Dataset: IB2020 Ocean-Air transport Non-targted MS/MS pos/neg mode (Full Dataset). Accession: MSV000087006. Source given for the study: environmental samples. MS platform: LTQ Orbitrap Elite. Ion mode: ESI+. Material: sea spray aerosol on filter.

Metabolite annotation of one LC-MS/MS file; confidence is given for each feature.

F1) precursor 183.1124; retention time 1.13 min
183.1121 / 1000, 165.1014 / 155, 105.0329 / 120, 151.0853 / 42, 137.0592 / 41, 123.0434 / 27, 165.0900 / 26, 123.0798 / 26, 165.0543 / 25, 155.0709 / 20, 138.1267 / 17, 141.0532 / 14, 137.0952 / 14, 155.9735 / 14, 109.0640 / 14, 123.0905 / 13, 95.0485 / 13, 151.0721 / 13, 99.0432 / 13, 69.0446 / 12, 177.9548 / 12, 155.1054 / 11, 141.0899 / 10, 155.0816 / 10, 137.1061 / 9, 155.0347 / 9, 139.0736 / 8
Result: Composition C9H15N2O2+; not identified further. Confidence 0.91.

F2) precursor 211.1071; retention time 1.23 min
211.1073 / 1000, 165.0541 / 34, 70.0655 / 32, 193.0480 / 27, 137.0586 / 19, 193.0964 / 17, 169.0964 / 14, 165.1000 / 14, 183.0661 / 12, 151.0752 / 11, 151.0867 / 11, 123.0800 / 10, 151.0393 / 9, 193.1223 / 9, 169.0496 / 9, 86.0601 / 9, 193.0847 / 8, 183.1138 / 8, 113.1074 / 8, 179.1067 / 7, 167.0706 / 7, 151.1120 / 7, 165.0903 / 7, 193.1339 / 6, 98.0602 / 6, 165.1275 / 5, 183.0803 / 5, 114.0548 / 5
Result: Composition C10H15N2O3+; not identified further. Confidence 0.99.
Ranked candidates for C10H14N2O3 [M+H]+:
0.07 Cyclic-Pro-hyp, O=C1C2CC(O)CN2C(=O)C2CCCN12
0.06 Pelopurin A, O=C1C2CCCN2C(=O)C2(O)CCCN12
0.87 other

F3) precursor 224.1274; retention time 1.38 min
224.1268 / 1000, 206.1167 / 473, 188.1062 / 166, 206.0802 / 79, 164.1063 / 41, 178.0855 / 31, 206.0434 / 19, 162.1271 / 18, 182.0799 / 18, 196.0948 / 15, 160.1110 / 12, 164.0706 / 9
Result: Composition C12H18NO3+; not identified further. Confidence 1.00.

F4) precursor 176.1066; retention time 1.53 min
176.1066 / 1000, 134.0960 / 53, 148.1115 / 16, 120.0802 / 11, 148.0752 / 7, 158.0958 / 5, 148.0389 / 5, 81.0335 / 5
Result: Composition C11H14NO+; not identified further. Confidence 1.00.

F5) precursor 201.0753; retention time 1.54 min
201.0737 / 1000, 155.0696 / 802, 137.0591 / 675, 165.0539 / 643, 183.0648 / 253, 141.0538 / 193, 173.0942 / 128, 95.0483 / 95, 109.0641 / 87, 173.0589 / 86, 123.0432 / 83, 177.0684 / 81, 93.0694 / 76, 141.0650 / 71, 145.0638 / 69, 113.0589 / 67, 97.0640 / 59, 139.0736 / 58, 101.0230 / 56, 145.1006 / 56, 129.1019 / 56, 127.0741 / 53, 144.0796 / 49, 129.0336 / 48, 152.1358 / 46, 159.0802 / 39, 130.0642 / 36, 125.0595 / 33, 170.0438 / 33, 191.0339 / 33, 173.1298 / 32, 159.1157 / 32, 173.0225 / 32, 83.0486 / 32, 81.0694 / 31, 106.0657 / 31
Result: Composition C9H13O5+; not identified further. Confidence 0.98.

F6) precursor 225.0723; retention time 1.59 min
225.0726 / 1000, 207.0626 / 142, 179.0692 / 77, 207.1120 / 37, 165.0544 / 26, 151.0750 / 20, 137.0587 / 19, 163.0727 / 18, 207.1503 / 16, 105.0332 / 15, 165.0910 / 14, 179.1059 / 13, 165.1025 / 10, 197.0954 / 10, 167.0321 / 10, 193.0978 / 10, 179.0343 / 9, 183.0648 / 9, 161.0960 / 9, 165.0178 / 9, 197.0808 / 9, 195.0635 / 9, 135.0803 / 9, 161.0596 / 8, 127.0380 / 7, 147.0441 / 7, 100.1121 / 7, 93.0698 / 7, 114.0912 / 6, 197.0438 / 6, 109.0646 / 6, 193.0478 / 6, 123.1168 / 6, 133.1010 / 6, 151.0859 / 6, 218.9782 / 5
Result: C9H14NaO5+; most likely C9H14O5 as [M+Na]+. No structure assigned. Confidence 0.90.

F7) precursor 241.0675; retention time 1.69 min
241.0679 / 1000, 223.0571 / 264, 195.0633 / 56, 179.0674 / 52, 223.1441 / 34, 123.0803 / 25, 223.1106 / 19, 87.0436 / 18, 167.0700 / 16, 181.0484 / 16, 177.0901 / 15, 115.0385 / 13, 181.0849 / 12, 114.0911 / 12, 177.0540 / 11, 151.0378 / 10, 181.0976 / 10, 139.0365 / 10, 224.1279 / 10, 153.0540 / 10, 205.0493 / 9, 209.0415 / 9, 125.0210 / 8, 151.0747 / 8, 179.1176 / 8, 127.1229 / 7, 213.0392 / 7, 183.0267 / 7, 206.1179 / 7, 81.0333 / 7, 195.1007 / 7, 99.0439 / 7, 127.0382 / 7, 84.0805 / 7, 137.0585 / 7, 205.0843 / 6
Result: C9H14NaO6+; most likely C9H14O6 as [M+Na]+. No structure assigned. Confidence 0.92.

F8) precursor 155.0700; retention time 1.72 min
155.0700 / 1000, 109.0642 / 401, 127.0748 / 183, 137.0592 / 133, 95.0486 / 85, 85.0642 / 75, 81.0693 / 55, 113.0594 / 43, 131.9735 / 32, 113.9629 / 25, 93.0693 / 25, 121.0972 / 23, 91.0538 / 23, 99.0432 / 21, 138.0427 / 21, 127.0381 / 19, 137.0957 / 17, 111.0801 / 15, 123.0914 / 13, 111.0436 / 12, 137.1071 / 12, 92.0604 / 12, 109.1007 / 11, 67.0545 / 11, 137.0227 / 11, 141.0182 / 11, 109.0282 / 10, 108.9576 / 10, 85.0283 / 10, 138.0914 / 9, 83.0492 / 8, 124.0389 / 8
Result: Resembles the [M+H-H2O]+ spectrum of 3,4-dihydroxyphenylglycol (OCC(O)c1ccc(O)c(O)c1, m/z 153.0546); the precursor differs by +H2. That gives C8H11O3+. Treat the relationship as a lead only.
